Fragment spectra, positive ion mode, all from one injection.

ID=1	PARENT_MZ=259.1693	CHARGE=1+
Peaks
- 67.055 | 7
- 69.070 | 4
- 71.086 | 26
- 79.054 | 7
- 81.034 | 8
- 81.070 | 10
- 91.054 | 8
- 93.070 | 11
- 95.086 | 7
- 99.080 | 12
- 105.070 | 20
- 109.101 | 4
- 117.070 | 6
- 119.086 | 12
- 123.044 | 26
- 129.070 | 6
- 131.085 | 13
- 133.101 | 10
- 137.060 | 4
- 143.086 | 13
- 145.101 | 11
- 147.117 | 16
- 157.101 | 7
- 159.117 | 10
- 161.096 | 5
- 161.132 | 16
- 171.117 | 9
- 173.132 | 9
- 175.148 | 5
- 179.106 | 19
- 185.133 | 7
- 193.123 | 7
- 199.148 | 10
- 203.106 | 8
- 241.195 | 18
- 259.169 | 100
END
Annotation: Composition C17H23O2+; not identified further. Eluted at 5.7 min.
Assigned peaks: 67.055 C5H7+; 69.070 C5H9+; 71.086 C5H11+; 79.054 C6H7+; 81.034 C5H5O+; 81.070 C6H9+; 91.054 C7H7+; 93.070 C7H9+; 95.086 C7H11+; 99.080 C6H11O+; 105.070 C8H9+; 109.101 C8H13+; 117.070 C9H9+; 119.086 C9H11+; 123.044 C7H7O2+; 129.070 C10H9+; 131.085 C10H11+; 133.101 C10H13+; 137.060 C8H9O2+; 143.086 C11H11+; 145.101 C11H13+; 147.117 C11H15+; 157.101 C12H13+; 159.117 C12H15+; 161.096 C11H13O+ loss of C6H10O; 161.132 C12H17+ loss of C5H6O2; 171.117 C13H15+ loss of C4H8O2; 173.132 C13H17+ loss of C4H6O2; 175.148 C13H19+ loss of C4H4O2; 179.106 C11H15O2+ loss of C6H8; 185.133 C14H17+ loss of C3H6O2; 193.123 C12H17O2+ loss of C5H6; 199.148 C15H19+ loss of C2H4O2; 203.106 C13H15O2+ loss of C4H8; 259.169 C17H23O2+ precursor

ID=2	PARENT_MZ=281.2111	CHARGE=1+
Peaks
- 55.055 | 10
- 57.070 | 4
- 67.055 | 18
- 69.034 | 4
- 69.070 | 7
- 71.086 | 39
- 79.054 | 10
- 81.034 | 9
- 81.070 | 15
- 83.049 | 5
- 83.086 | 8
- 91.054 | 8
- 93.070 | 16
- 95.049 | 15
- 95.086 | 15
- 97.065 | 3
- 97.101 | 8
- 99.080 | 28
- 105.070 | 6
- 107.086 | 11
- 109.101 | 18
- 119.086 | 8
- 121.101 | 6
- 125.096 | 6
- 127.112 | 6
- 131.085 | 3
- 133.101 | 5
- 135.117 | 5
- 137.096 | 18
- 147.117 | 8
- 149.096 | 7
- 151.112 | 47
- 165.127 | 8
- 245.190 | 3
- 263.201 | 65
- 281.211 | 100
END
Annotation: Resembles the [M+H-2H2O]+ spectrum of FA 18:2;O3 (m/z 293.2111); the precursor differs by -C. That gives C17H29O3+. The formula is firmer than the structure. Eluted at 5.7 min.
Assigned peaks: 55.055 C4H7+; 57.070 C4H9+; 67.055 C5H7+; 69.070 C5H9+; 71.086 C5H11+; 79.054 C6H7+; 81.070 C6H9+; 83.049 C5H7O+; 83.086 C6H11+; 91.054 C7H7+; 93.070 C7H9+; 95.049 C6H7O+; 95.086 C7H11+; 97.065 C6H9O+; 97.101 C7H13+; 105.070 C8H9+; 107.086 C8H11+; 109.101 C8H13+; 119.086 C9H11+; 121.101 C9H13+; 125.096 C8H13O+; 131.085 C10H11+; 133.101 C10H13+; 135.117 C10H15+; 137.096 C9H13O+; 147.117 C11H15+; 149.096 C10H13O+; 151.112 C10H15O+; 245.190 C17H25O+ loss of 2 H2O; 263.201 C17H27O2+ loss of H2O; 281.211 C17H29O3+ precursor

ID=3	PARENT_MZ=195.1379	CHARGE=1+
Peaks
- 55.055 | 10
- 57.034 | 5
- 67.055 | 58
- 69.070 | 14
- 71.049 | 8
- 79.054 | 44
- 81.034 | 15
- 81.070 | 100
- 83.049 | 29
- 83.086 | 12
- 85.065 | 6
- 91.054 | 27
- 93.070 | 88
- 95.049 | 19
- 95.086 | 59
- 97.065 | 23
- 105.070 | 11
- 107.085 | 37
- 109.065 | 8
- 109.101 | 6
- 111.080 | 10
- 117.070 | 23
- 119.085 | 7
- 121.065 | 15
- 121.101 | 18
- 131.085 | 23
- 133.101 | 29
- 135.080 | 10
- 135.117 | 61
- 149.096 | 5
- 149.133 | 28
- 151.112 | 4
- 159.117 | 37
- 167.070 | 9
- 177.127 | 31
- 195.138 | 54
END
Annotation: Composition C12H19O2+; not identified further. Eluted at 5.6 min.
Assigned peaks: 55.055 C4H7+; 57.034 C3H5O+; 67.055 C5H7+; 69.070 C5H9+; 71.049 C4H7O+; 79.054 C6H7+; 81.034 C5H5O+; 81.070 C6H9+; 83.049 C5H7O+; 83.086 C6H11+; 85.065 C5H9O+; 91.054 C7H7+; 93.070 C7H9+; 95.049 C6H7O+; 95.086 C7H11+; 97.065 C6H9O+ loss of C6H10O; 105.070 C8H9+ loss of C4H10O2; 107.085 C8H11+ loss of C4H8O2; 109.065 C7H9O+ loss of C5H10O; 109.101 C8H13+ loss of C4H6O2; 111.080 C7H11O+ loss of C5H8O; 117.070 C9H9+ loss of C3H10O2; 119.085 C9H11+ loss of C3H8O2; 121.065 C8H9O+ loss of C4H10O; 121.101 C9H13+ loss of C3H6O2; 131.085 C10H11+ loss of C2H8O2; 133.101 C10H13+ loss of C2H6O2; 135.080 C9H11O+ loss of C3H8O; 135.117 C10H15+ loss of C2H4O2; 149.096 C10H13O+ loss of C2H6O; 149.133 C11H17+ loss of CH2O2; 151.112 C10H15O+ loss of C2H4O; 159.117 C12H15+ loss of 2 H2O; 177.127 C12H17O+ loss of H2O; 195.138 C12H19O2+ precursor

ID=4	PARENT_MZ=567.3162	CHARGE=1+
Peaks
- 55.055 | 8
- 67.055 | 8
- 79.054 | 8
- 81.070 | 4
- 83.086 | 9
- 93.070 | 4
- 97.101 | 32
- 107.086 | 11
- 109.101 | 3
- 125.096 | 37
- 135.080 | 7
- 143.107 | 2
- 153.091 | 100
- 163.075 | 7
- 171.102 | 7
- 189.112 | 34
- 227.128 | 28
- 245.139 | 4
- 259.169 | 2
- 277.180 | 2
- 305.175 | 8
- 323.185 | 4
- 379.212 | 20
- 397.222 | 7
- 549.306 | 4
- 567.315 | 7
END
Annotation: Tentative composition C30H47O10+. Another ion of the same compound would help confirm this. Eluted at 5.6 min.
Assigned peaks: 55.055 C4H7+; 67.055 C5H7+; 79.054 C6H7+; 81.070 C6H9+; 83.086 C6H11+; 97.101 C7H13+; 107.086 C8H11+; 125.096 C8H13O+; 135.080 C9H11O+; 153.091 C9H13O2+; 163.075 C10H11O2+; 171.102 C9H15O3+; 189.112 C9H17O4+; 227.128 C12H19O4+; 305.175 C18H25O4+; 323.185 C18H27O5+; 379.212 C21H31O6+; 397.222 C21H33O7+; 549.306 C30H45O9+ loss of H2O; 567.315 C30H47O10+ precursor

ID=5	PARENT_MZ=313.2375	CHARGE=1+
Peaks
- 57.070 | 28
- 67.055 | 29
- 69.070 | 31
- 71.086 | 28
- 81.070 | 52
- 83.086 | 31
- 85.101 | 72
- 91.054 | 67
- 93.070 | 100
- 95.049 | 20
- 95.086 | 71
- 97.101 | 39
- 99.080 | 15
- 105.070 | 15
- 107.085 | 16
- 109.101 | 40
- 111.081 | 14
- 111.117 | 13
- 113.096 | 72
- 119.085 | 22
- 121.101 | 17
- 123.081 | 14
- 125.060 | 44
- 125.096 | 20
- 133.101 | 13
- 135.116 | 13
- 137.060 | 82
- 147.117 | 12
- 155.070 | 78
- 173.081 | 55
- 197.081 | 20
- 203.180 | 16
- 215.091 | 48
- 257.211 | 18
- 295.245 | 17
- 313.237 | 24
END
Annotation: Likely formula C18H32O4 ([M+H]+, ion C18H33O4+). Eluted at 5.7 min.
Assigned peaks: 57.070 C4H9+; 67.055 C5H7+; 69.070 C5H9+; 71.086 C5H11+; 81.070 C6H9+; 83.086 C6H11+; 85.101 C6H13+; 91.054 C7H7+; 93.070 C7H9+; 95.049 C6H7O+; 95.086 C7H11+; 97.101 C7H13+; 99.080 C6H11O+; 105.070 C8H9+; 107.085 C8H11+; 109.101 C8H13+; 111.081 C7H11O+; 111.117 C8H15+; 113.096 C7H13O+; 119.085 C9H11+; 121.101 C9H13+; 123.081 C8H11O+; 125.060 C7H9O2+; 125.096 C8H13O+; 133.101 C10H13+; 135.116 C10H15+; 137.060 C8H9O2+; 147.117 C11H15+; 155.070 C8H11O3+; 173.081 C8H13O4+; 203.180 C15H23+; 257.211 C15H29O3+ loss of C3H4O; 313.237 C18H33O4+ precursor

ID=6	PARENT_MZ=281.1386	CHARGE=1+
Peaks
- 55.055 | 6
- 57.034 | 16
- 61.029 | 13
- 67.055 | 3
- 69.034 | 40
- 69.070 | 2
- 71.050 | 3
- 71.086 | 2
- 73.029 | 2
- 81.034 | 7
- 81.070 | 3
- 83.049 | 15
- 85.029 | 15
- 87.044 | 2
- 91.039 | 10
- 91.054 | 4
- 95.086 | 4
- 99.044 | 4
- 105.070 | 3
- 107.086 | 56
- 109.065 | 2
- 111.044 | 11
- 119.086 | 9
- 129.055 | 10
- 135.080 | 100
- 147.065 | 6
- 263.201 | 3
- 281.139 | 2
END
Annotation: Composition C15H21O5+; not identified further. Eluted at 5.6 min.
Chance of each structure for C15H22O6 [M+H-H2O]+: Cc1ccc(C2OC(CO)C(O)C(C(O)CO)O2)cc1C, p=0.27; Cc1ccc(C2OCC(O)C(C(O)C(O)CO)O2)cc1C, p=0.09; Cc1ccc(C2OCC(O)C(C(O)C(O)CO)O2)c(C)c1, p=0.07; something else, p=0.57
Assigned peaks: 55.055 C4H7+; 57.034 C3H5O+; 61.029 C2H5O2+; 69.034 C4H5O+; 81.034 C5H5O+; 83.049 C5H7O+; 85.029 C4H5O2+; 91.039 C3H7O3+; 99.044 C5H7O2+; 107.086 C8H11+; 111.044 C6H7O2+; 119.086 C9H11+; 129.055 C6H9O3+; 135.080 C9H11O+; 147.065 C6H11O4+; 281.139 C15H21O5+ precursor

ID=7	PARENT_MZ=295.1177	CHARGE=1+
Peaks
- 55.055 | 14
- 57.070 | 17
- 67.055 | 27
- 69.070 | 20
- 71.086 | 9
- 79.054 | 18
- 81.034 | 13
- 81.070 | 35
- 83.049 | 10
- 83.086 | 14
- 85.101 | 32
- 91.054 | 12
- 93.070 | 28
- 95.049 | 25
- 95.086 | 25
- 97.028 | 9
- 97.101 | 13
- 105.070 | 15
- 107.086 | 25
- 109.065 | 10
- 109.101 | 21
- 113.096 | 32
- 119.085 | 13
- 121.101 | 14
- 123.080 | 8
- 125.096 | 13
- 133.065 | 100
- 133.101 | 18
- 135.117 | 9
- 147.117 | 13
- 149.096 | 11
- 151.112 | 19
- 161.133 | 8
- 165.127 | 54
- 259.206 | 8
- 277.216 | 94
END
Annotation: Composition C15H19O6+; not identified further. Eluted at 5.6 min.
Assigned peaks: 55.055 C4H7+; 57.070 C4H9+; 67.055 C5H7+; 69.070 C5H9+; 71.086 C5H11+; 79.054 C6H7+; 81.034 C5H5O+; 81.070 C6H9+; 83.049 C5H7O+; 83.086 C6H11+; 85.101 C6H13+; 91.054 C7H7+; 93.070 C7H9+; 95.049 C6H7O+; 95.086 C7H11+; 97.028 C5H5O2+; 97.101 C7H13+; 105.070 C8H9+; 107.086 C8H11+; 109.065 C7H9O+; 109.101 C8H13+; 113.096 C7H13O+; 119.085 C9H11+; 121.101 C9H13+; 123.080 C8H11O+; 125.096 C8H13O+; 133.065 C9H9O+; 133.101 C10H13+; 135.117 C10H15+; 147.117 C11H15+; 149.096 C10H13O+; 151.112 C10H15O+; 161.133 C12H17+; 165.127 C11H17O+

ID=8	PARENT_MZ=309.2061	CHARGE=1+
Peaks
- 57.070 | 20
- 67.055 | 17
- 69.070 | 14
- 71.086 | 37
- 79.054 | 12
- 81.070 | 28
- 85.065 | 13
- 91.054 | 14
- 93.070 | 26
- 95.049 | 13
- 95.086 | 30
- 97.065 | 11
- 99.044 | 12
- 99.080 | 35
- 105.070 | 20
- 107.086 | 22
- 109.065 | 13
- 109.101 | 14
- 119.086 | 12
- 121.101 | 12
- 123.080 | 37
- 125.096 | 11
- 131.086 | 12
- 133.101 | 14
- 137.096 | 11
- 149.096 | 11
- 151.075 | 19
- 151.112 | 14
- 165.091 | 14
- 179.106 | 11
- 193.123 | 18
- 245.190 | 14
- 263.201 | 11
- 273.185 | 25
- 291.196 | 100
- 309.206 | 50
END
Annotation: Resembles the [M+H-2H2O]+ spectrum of FA 18:2;O3 (m/z 293.2111); the precursor differs by +O. That gives C18H29O4+. Likely change: an extra oxygen (hydroxylated or oxidized form). The link is tentative. Eluted at 5.6 min.
Assigned peaks: 67.055 C5H7+; 69.070 C5H9+; 79.054 C6H7+; 81.070 C6H9+; 85.065 C5H9O+; 91.054 C7H7+; 93.070 C7H9+; 95.049 C6H7O+; 95.086 C7H11+; 97.065 C6H9O+; 99.080 C6H11O+; 105.070 C8H9+; 107.086 C8H11+; 109.065 C7H9O+; 109.101 C8H13+; 119.086 C9H11+; 121.101 C9H13+; 123.080 C8H11O+; 125.096 C8H13O+; 131.086 C10H11+; 133.101 C10H13+; 137.096 C9H13O+; 149.096 C10H13O+; 151.075 C9H11O2+; 151.112 C10H15O+; 165.091 C10H13O2+; 179.106 C11H15O2+; 245.190 C17H25O+ loss of CH2O2 + H2O; 263.201 C17H27O2+ loss of CH2O2; 273.185 C18H25O2+ loss of 2 H2O; 291.196 C18H27O3+ loss of H2O; 309.206 C18H29O4+ precursor

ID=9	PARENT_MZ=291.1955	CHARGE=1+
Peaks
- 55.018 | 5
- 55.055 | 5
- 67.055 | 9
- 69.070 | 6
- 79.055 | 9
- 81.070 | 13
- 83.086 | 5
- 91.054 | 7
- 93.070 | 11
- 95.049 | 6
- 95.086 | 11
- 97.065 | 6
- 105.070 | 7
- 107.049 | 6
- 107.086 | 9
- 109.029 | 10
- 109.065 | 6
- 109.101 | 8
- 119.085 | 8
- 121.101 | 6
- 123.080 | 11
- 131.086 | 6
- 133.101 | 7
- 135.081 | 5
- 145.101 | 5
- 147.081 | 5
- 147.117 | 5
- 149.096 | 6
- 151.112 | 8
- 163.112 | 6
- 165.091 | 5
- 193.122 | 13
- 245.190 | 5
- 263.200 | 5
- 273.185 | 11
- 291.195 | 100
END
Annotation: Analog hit: FA 18:4 | [M+H]+ | delta +13.9793 | +O -H2. That gives C18H26O3 ([M+H]+). Suggests CH2 oxidized to a carbonyl. Treat the relationship as a lead only. Eluted at 5.5 min.
Assigned peaks: 55.018 C3H3O+; 55.055 C4H7+; 67.055 C5H7+; 69.070 C5H9+; 79.055 C6H7+; 81.070 C6H9+; 83.086 C6H11+; 91.054 C7H7+; 93.070 C7H9+; 95.049 C6H7O+; 95.086 C7H11+; 97.065 C6H9O+; 105.070 C8H9+; 107.049 C7H7O+; 107.086 C8H11+; 109.029 C6H5O2+; 109.065 C7H9O+; 109.101 C8H13+; 119.085 C9H11+; 121.101 C9H13+; 123.080 C8H11O+; 131.086 C10H11+; 133.101 C10H13+; 135.081 C9H11O+; 145.101 C11H13+; 147.081 C10H11O+; 147.117 C11H15+; 149.096 C10H13O+; 151.112 C10H15O+; 163.112 C11H15O+; 165.091 C10H13O2+; 193.122 C12H17O2+ loss of C6H10O; 273.185 C18H25O2+ loss of H2O; 291.195 C18H27O3+ precursor

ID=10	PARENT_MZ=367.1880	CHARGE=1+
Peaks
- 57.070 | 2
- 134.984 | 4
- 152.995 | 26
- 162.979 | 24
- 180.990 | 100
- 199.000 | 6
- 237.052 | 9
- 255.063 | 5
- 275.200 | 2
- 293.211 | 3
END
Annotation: Likely formula C16H31O7P ([M+H]+, ion C16H32O7P+). Class: Organic phosphonic acids and derivatives. Eluted at 5.5 min.
Chance of each structure for C16H31O7P [M+H]+: CCCCOC(=O)CC(C(=O)O)P(=O)(OCCCC)OCCCC (in silico), p=0.07; CCCCOC(=O)CC(C(=O)OCCCC)P(=O)(OCC)OCC (in silico), p=0.05; something else, p=0.88
Assigned peaks: 134.984 C3H4O4P+; 152.995 C3H6O5P+; 162.979 C4H4O5P+; 180.990 C4H6O6P+; 199.000 C4H8O7P+; 237.052 C8H14O6P+; 255.063 C8H16O7P+

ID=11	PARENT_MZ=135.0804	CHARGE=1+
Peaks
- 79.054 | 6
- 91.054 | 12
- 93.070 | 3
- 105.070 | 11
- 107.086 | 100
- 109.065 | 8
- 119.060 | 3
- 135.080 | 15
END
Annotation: Composition C9H11O+; not identified further. Class: Benzene and substituted derivatives. Eluted at 5.6 min.
Assigned peaks: 79.054 C6H7+ loss of C3H4O; 91.054 C7H7+ loss of C2H4O; 105.070 C8H9+ loss of CH2O; 107.086 C8H11+ loss of CO; 109.065 C7H9O+ loss of C2H2; 135.080 C9H11O+ precursor

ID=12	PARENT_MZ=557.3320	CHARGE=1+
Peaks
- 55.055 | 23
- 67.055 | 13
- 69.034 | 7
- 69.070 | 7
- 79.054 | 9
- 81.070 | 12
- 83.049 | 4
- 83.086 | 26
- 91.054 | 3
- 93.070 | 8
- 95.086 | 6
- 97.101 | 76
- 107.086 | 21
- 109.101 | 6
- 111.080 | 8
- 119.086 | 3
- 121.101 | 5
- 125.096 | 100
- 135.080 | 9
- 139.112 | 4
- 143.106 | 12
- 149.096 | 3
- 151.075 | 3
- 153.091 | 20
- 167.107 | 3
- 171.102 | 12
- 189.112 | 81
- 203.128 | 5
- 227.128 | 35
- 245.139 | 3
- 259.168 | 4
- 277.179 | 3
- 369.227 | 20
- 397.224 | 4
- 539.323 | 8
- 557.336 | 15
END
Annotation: Composition C29H49O10+; not identified further. Eluted at 5.6 min.
Assigned peaks: 55.055 C4H7+; 67.055 C5H7+; 69.034 C4H5O+; 69.070 C5H9+; 79.054 C6H7+; 81.070 C6H9+; 83.049 C5H7O+; 83.086 C6H11+; 93.070 C7H9+; 95.086 C7H11+; 97.101 C7H13+; 107.086 C8H11+; 109.101 C8H13+; 111.080 C7H11O+; 121.101 C9H13+; 125.096 C8H13O+; 135.080 C9H11O+; 139.112 C9H15O+; 143.106 C8H15O2+; 153.091 C9H13O2+; 171.102 C9H15O3+; 189.112 C9H17O4+; 203.128 C10H19O4+; 227.128 C12H19O4+; 369.227 C20H33O6+; 539.323 C29H47O9+ loss of H2O; 557.336 C29H49O10+ precursor

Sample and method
Source given for the study: environmental samples
Acquired on: Q Exactive
Method: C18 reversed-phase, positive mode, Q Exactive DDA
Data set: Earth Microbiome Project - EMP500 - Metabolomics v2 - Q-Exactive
